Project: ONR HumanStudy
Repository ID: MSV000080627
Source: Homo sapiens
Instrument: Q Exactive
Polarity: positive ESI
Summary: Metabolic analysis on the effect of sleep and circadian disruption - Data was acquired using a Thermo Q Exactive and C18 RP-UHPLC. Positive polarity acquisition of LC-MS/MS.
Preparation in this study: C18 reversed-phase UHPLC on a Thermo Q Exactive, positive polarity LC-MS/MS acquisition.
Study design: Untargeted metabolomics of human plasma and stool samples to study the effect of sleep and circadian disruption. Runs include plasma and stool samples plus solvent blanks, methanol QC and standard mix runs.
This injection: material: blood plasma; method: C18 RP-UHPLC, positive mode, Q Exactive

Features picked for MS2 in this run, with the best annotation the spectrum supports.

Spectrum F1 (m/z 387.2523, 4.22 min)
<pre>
(55.055 79) = C4H7+;
(67.055 114) = C5H7+;
(81.071 369) = C6H9+;
(83.086 245) = C6H11+;
(85.029 239) = C4H5O2+;
(85.065 70) = C5H9O+;
(93.070 71) = C7H9+;
(95.085 624) = C7H11+;
(97.065 88) = C6H9O+;
(99.081 90) = C6H11O+;
(101.061 76) = C5H9O2+;
(107.087 88);
(109.065 67) = C7H9O+;
(109.101 511) = C8H13+;
(110.105 67);
(121.066 70);
(123.081 114);
(123.118 191) = C9H15+;
(125.097 118);
(133.103 78);
(135.081 78) = C9H11O+;
(145.051 85);
(145.103 93);
(199.151 214);
(202.109 80);
(227.146 276);
(241.161 81);
(245.157 230);
(261.186 161) = C17H25O2+ loss of C7H10O2;
(323.241 84);
(333.227 233);
(351.232 530) = C24H31O2+ loss of 2 H2O;
(352.237 78);
(369.242 999) = C24H33O3+ loss of H2O;
(370.251 308) = C24H34O3+•;
(387.258 368)
</pre>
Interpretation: Ion formula C24H35O4+; adduct and structure open.

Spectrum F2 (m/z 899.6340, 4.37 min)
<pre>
(76.039 160) = C2H6NO2+;
(81.071 24);
(107.087 29);
(109.102 21);
(121.103 29);
(133.103 21);
(135.118 28);
(147.117 45) = C11H15+;
(149.133 36);
(158.081 103) = C7H12NO3+;
(159.119 25);
(161.132 49) = C12H17+;
(163.114 26);
(175.148 71) = C13H19+;
(177.129 24);
(187.150 22);
(189.164 44) = C14H21+;
(201.164 93) = C15H21+;
(215.179 65) = C16H23+;
(238.144 32);
(252.162 27);
(321.257 101) = C24H33+;
(322.266 26);
(339.268 174) = C24H35O+;
(340.270 41);
(414.222 26);
(414.300 999) = C26H40NO3+;
(415.303 269);
(416.305 36);
(432.310 243) = C26H42NO4+;
(433.313 80)
</pre>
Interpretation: Ion formula C52H87N2O10+; adduct and structure open. Likely class: Steroids and steroid derivatives.
Structure candidates for C26H43NO5 [2M+H]+, most likely first: Glycoursodeoxycholic acid, CC(CCC(=O)NCC(=O)O)C1CCC2C3C(O)CC4CC(O)CCC4(C)C3CCC12C 0.30; glycodeoxycholic acid, CC(CCC(=O)NCC(=O)O)C1CCC2C3CCC4CC(O)CCC4(C)C3CC(O)C12C 0.06; Glycohyodeoxycholic acid, CC(CCC(=O)NCC(=O)O)C1CCC2C3CC(O)C4CC(O)CCC4(C)C3CCC12C 0.05; something else 0.59

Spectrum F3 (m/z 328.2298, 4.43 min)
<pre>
(57.071 104) = C4H9+;
(61.011 207) = C2H5S+;
(67.054 503) = C5H7+;
(69.070 398) = C5H9+;
(79.055 192) = C6H7+;
(81.070 999) = C6H9+;
(83.086 256) = C6H11+;
(85.011 260) = C4H5S+;
(87.026 530) = C4H7S+;
(93.070 607) = C7H9+;
(95.085 815) = C7H11+;
(97.102 188);
(99.027 152) = C5H7S+;
(101.043 225) = C5H9S+;
(107.085 554) = C8H11+;
(109.101 436) = C8H13+;
(119.087 245);
(121.101 670) = C9H13+;
(123.118 256);
(127.023 354);
(133.103 215);
(135.117 401) = C10H15+ loss of C8H19NO2S;
(141.037 424) = C7H9OS+ loss of C11H25NO;
(147.118 139);
(149.097 185);
(149.134 167);
(157.104 412) = C9H17S+ loss of C9H17NO2;
(159.049 174);
(171.123 401);
(171.994 149);
(191.179 446) = C14H23+ loss of C4H11NO2S;
(217.197 152) = C13H29S+ loss of C5H5NO2;
(251.182 399) = C16H27S+ loss of C2H7NO2;
(263.909 257);
(311.203 944) = C18H31O2S+ loss of NH3;
(312.211 253)
</pre>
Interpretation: Ion formula C18H34NO2S+; adduct and structure open.

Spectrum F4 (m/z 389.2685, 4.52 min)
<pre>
(57.070 98) = C4H9+;
(71.086 130) = C5H11+;
(81.071 47) = C6H9+;
(95.086 22);
(97.065 307) = C6H9O+;
(107.087 42);
(119.086 20);
(121.066 23);
(121.102 21);
(123.118 44);
(133.102 29);
(135.119 45);
(147.119 52);
(149.023 999) = C8H5O3+;
(159.119 73);
(167.034 113) = C8H7O4+;
(177.127 136) = C12H17O+;
(235.076 22);
(277.145 92) = C16H21O4+ loss of C8H16;
(335.236 102) = C24H31O+ loss of 3 H2O;
(353.248 221) = C24H33O2+ loss of 2 H2O;
(354.258 62);
(355.264 26);
(371.257 95) = C24H35O3+ loss of H2O;
(372.266 50);
(389.269 234) = C24H37O4+ (precursor)
</pre>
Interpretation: Ion formula C24H37O4+; adduct and structure open. Likely class: Steroids and steroid derivatives.

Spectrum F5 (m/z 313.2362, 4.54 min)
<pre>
(55.055 108) = C4H7+;
(57.034 91) = C3H5O+;
(57.070 120) = C4H9+;
(67.055 307) = C5H7+;
(69.071 300) = C5H9+;
(71.050 103) = C4H7O+;
(81.070 482) = C6H9+;
(83.086 137) = C6H11+;
(85.066 69) = C5H9O+;
(91.055 114) = C7H7+;
(93.071 316) = C7H9+;
(95.085 528) = C7H11+;
(97.102 81);
(107.087 323);
(109.102 242) = C8H13+;
(119.086 107) = C9H11+ loss of C9H22O4;
(121.102 414);
(123.082 110);
(123.118 113);
(133.065 999) = C9H9O+ loss of C9H24O3;
(133.103 88);
(135.118 247);
(136.946 65);
(139.078 65);
(145.103 80);
(147.107 82);
(147.118 107);
(149.134 113);
(173.135 243);
(250.904 124);
(268.101 300);
(269.105 75);
(277.216 484) = C18H29O2+ loss of 2 H2O;
(286.111 103);
(294.247 66);
(313.240 68) = C18H33O4+ (precursor)
</pre>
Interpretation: Ion formula C18H33O4+; adduct and structure open.

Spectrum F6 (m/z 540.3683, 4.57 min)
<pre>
(60.081 45) = C3H10N+;
(73.065 124) = C4H9O+;
(86.096 160) = C5H12N+;
(104.107 968) = C5H14NO+;
(105.110 46);
(125.000 52) = C2H6O4P+;
(184.050 29);
(184.073 999) = C5H15NO4P+;
(185.077 55);
(522.356 47) = C26H53NO7P+ loss of H2O;
(540.367 174) = C26H55NO8P+ (precursor)
</pre>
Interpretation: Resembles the [M+H]+ spectrum of LPC 18:1 (m/z 522.3554); the precursor differs by +H2O. (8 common, 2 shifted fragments) That gives C26H55NO8P+. Most simply water added: a hydrated form, or a less dehydrated ion of the same compound, position undetermined.

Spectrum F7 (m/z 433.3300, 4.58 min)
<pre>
(67.055 170) = C5H7+;
(81.071 362) = C6H9+;
(83.049 86) = C5H7O+;
(93.070 236) = C7H9+;
(95.086 291) = C7H11+;
(97.065 999) = C6H9O+;
(107.086 211) = C8H11+;
(109.066 256);
(109.101 420) = C8H13+;
(119.085 579) = C9H11+;
(120.090 123);
(121.066 91);
(121.102 110);
(123.081 94) = C8H11O+;
(123.118 336);
(125.097 79);
(133.065 92) = C9H9O+;
(133.102 108);
(135.081 214) = C9H11O+;
(135.118 99);
(147.118 106) = C11H15+;
(149.098 144);
(149.134 84);
(159.118 260);
(163.113 88);
(173.134 121);
(177.127 437) = C12H17O+;
(178.133 76);
(202.110 117);
(211.150 75);
(379.305 129);
(388.300 76);
(397.316 400);
(415.319 478) = C27H43O3+ loss of H2O;
(416.291 117);
(433.331 428) = C27H45O4+ (precursor)
</pre>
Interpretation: Ion formula C27H45O4+; adduct and structure open. Likely class: Steroids and steroid derivatives.

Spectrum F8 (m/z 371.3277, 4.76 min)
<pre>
(57.071 24) = C4H9+;
(60.081 51);
(81.071 27) = C6H9+;
(85.028 481);
(86.032 47);
(95.086 32) = C7H11+;
(99.045 29);
(109.102 29) = C8H13+;
(123.118 25);
(268.263 999) = C17H34NO+ loss of C4H9NO2;
(269.266 248);
(355.268 35)
</pre>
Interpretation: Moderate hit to Myristamidopropyl betaine, CCCCCCCCCCCCCC(=O)NCCC[N+](C)(C)CC(=O)O; C21H43N2O3 as [M]+. The formula is firmer than the structure. Chain, branch and double-bond positions are not determined.

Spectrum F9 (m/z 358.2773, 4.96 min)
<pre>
(55.055 152) = C4H7+;
(57.070 157) = C4H9+;
(61.011 282) = C2H5S+;
(67.054 158) = C5H7+;
(69.070 372) = C5H9+;
(71.086 87) = C5H11+;
(81.070 383) = C6H9+;
(83.086 403) = C6H11+;
(87.026 93) = C4H7S+;
(91.054 79) = C7H7+;
(93.070 104) = C7H9+;
(95.085 421) = C7H11+;
(97.101 370) = C7H13+;
(105.070 84) = C8H9+;
(107.086 124) = C8H11+;
(109.101 313) = C8H13+;
(111.117 118) = C8H15+;
(119.086 163) = C9H11+;
(121.101 170) = C9H13+;
(123.117 143) = C9H15+;
(133.101 195) = C10H13+;
(135.117 123) = C10H15+;
(137.096 81) = C9H13O+;
(147.117 139) = C11H15+;
(149.059 100);
(149.133 106) = C11H17+;
(151.112 76) = C10H15O+;
(161.132 113) = C12H17+ loss of C8H23NO2S;
(163.148 73) = C12H19+ loss of C8H21NO2S;
(199.151 76) = C12H23S+ loss of C8H17NO2;
(245.226 149) = C18H29+ loss of C2H11NO2S;
(281.229 97) = C18H33S+ loss of C2H7NO2;
(295.244 76) = C19H35S+ loss of CH5NO2;
(323.240 80) = C20H35OS+ loss of H2O + NH3;
(341.251 999) = C20H37O2S+ loss of NH3;
(342.254 318)
</pre>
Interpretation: Level 4: C20H39NO2S | [M+H]+.

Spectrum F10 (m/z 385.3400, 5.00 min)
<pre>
(57.070 31);
(60.081 105) = C3H10N+;
(67.054 32);
(69.070 22);
(71.086 25);
(79.054 25);
(81.070 35);
(84.081 999) = C5H10N+;
(85.028 951) = C4H5O2+;
(85.084 63);
(86.032 29);
(91.054 28);
(93.070 26);
(95.086 41) = C7H11+;
(105.070 21);
(119.086 32);
(129.102 35);
(130.086 127) = C6H12NO2+;
(144.102 24);
(147.112 67) = C6H15N2O2+;
(184.073 115);
(225.220 29);
(264.268 29);
(322.309 84) = C21H40NO+ loss of CH5NO2;
(323.314 28);
(327.253 53);
(385.343 210) = C22H45N2O3+ (precursor)
</pre>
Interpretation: Ion formula C22H45N2O3+; adduct and structure open. Likely class: Carboxylic acids and derivatives.
Structure candidates for C22H44N2O3 [M+H]+, most likely first: 2-amino-6-(hexadecanoylamino)hexanoic acid, CCCCCCCCCCCCCCCC(=O)NCCCCC(N)C(=O)O 0.07; Lys-C16:0, CCCCCCCCCCCCCCCC(=O)NC(CCCCN)C(=O)O 0.03; something else 0.90

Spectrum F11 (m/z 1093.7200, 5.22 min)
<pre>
(60.082 49) = C3H10N+;
(81.070 21);
(86.096 331) = C5H12N+;
(95.086 22);
(104.107 999) = C5H14NO+;
(105.111 57);
(125.001 20);
(146.982 314) = C2H5NaO4P+;
(184.073 896);
(185.078 24);
(485.271 26);
(522.355 127);
(523.364 21);
(544.343 36);
(548.384 45);
(572.382 63);
(597.493 24)
</pre>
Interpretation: Lipid LPC 19:1 (C27H54NO7P, [2M+Na]+); chains and positions are not fixed. Another ion of the same compound would help confirm this.

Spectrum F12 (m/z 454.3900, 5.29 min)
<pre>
(57.070 44) = C4H9+;
(60.081 124) = C3H10N+;
(67.055 24);
(69.070 37);
(71.086 61) = C5H11+;
(81.070 54) = C6H9+;
(83.086 36);
(85.028 999) = C4H5O2+;
(85.101 33);
(86.032 41);
(86.096 21);
(89.060 59);
(95.085 50) = C7H11+;
(97.101 44) = C7H13+;
(109.101 31);
(121.101 22);
(133.086 27);
(133.101 20);
(135.117 30);
(144.101 30);
(184.074 78);
(238.144 31);
(266.139 29);
(382.223 27);
(383.295 30);
(395.316 27);
(401.306 28);
(410.268 73);
(447.343 35);
(454.389 410) = C27H52NO4+ (precursor)
</pre>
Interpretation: CAR 20:1, C27H51NO4, [M+H]+; acylcarnitine by its class-specific fragments.

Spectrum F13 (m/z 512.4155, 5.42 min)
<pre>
(57.070 242) = C4H9+;
(69.070 23);
(71.086 243) = C5H11+;
(73.065 71) = C4H9O+;
(85.101 180) = C6H13+;
(87.044 36);
(89.060 999) = C4H9O2+;
(90.063 47);
(97.101 36);
(99.117 34);
(104.107 166);
(105.110 45);
(111.117 28);
(117.091 57) = C6H13O2+;
(133.086 497) = C6H13O3+;
(134.089 34);
(177.112 146) = C8H17O4+;
(257.246 54) = C16H33O2+;
(301.272 33);
(327.200 52) = C14H31O8+ loss of C12H27N;
(495.388 69) = C26H55O8+ loss of NH3;
(496.394 28)
</pre>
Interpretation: Ion formula C26H58NO8+; adduct and structure open. Likely class: Organooxygen compounds.

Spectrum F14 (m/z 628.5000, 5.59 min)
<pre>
(57.070 175) = C4H9+;
(69.070 33) = C5H9+;
(71.086 181) = C5H11+;
(73.065 52) = C4H9O+;
(81.070 22);
(83.086 41) = C6H11+;
(85.101 116) = C6H13+;
(87.044 67) = C4H7O2+;
(89.060 999) = C4H9O2+;
(90.063 43);
(95.086 25);
(97.101 40) = C7H13+;
(107.070 21) = C4H11O3+;
(109.101 22);
(111.117 22) = C8H15+;
(117.091 36) = C6H13O2+;
(131.070 22) = C6H11O3+;
(133.086 544) = C6H13O3+;
(134.089 43);
(177.112 158) = C8H17O4+;
(221.138 20) = C10H21O5+;
(279.230 33);
(415.254 61) = C18H39O10+;
(447.346 39)
</pre>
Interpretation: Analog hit: Polidocanol | CCCCCCCCCCCCOCCOCCOCCOCCOCCOCCOCCOCCOCCO | [M+NH4]+ | delta +28.0313 | +C2H4. 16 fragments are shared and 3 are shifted. Ion C32H70NO10+, neutral C32H66O10. Suggests C2H4 more (chain two carbons longer, or two methyls). The scaffold is a hypothesis.

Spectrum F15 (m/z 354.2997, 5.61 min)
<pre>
(57.070 45) = C4H9+;
(69.070 24);
(70.065 533) = C4H8N+;
(71.069 23);
(71.086 37);
(72.081 140) = C4H10N+;
(81.070 26);
(83.085 32);
(85.101 22);
(95.085 38);
(97.101 23);
(109.101 43) = C8H13+;
(116.071 999) = C5H10NO2+;
(117.074 58);
(118.086 113) = C5H12NO2+;
(184.073 106);
(354.300 93) = C21H40NO3+ (precursor)
</pre>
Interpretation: Ion formula C21H40NO3+; adduct and structure open. Likely class: Carboxylic acids and derivatives.

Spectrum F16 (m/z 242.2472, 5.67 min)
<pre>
(55.055 626) = C4H7+ loss of C11H25NO;
(56.050 135) = C3H6N+ loss of C12H26O;
(57.070 588) = C4H9+ loss of C11H23NO;
(67.055 241) = C5H7+ loss of C10H25NO;
(69.070 916) = C5H9+ loss of C10H23NO;
(70.065 815) = C4H8N+ loss of C11H24O;
(71.086 454) = C5H11+ loss of C10H21NO;
(81.070 408) = C6H9+ loss of C9H23NO;
(83.086 973) = C6H11+ loss of C9H21NO;
(84.081 999) = C5H10N+ loss of C10H22O;
(85.101 248) = C6H13+ loss of C9H19NO;
(95.086 305) = C7H11+ loss of C8H21NO;
(97.101 621) = C7H13+ loss of C8H19NO;
(98.097 124) = C6H12N+ loss of C9H20O;
(107.087 116);
(109.101 124) = C8H13+ loss of C7H19NO;
(111.117 160) = C8H15+ loss of C7H17NO;
(121.103 108);
(133.102 43);
(142.161 174);
(163.150 287);
(181.159 209);
(186.224 74);
(197.193 36);
(224.237 251) = C15H30N+ loss of H2O;
(225.242 56);
(226.185 78)
</pre>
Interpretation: Formula only (level 4): C15H31NO, [M+H]+.

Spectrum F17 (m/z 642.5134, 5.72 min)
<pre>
(57.070 251) = C4H9+;
(69.071 42) = C5H9+;
(71.086 260) = C5H11+;
(73.029 30);
(73.065 76) = C4H9O+;
(83.086 56) = C6H11+;
(85.101 199) = C6H13+;
(87.044 65) = C4H7O2+;
(89.060 999) = C4H9O2+;
(90.064 54);
(97.101 62) = C7H13+;
(111.117 28) = C8H15+;
(117.091 61) = C6H13O2+;
(133.086 537) = C6H13O3+;
(134.091 35);
(177.112 145) = C8H17O4+;
(212.121 42);
(299.298 41);
(343.325 20);
(447.354 43);
(625.501 33)
</pre>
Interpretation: Level 3: related to the [M+NH4]+ ion of Polidocanol, CCCCCCCCCCCCOCCOCCOCCOCCOCCOCCOCCOCCOCCO, with +C3H6 (+42.0470 Da). 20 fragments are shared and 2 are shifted. So [M+NH4]+ of C33H68O10. Reads as C3H6 more (longer chain). The scaffold is a hypothesis.

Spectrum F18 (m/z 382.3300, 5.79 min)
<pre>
(57.071 112) = C4H9+;
(59.050 28);
(60.045 22);
(67.055 29);
(69.071 25);
(70.065 580) = C4H8N+;
(71.086 94) = C5H11+;
(81.070 46) = C6H9+;
(83.086 38);
(85.102 40);
(87.045 112) = C4H7O2+;
(91.924 27);
(95.086 75) = C7H11+;
(97.102 48) = C7H13+;
(109.101 348) = C8H13+;
(116.071 999) = C5H10NO2+;
(117.075 29);
(137.921 25);
(148.897 23);
(151.946 22);
(222.270 21);
(242.069 24);
(338.347 118)
</pre>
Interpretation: Ion C23H44NO3+, likely [M+H]+ of C23H43NO3; structure open. Likely class: Carboxylic acids and derivatives.
Structure candidates for C23H43NO3 [M+H]+, most likely first: N-Stearoyl proline, CCCCCCCCCCCCCCCCCC(=O)N1CCCC1C(=O)O 0.30; something else 0.70
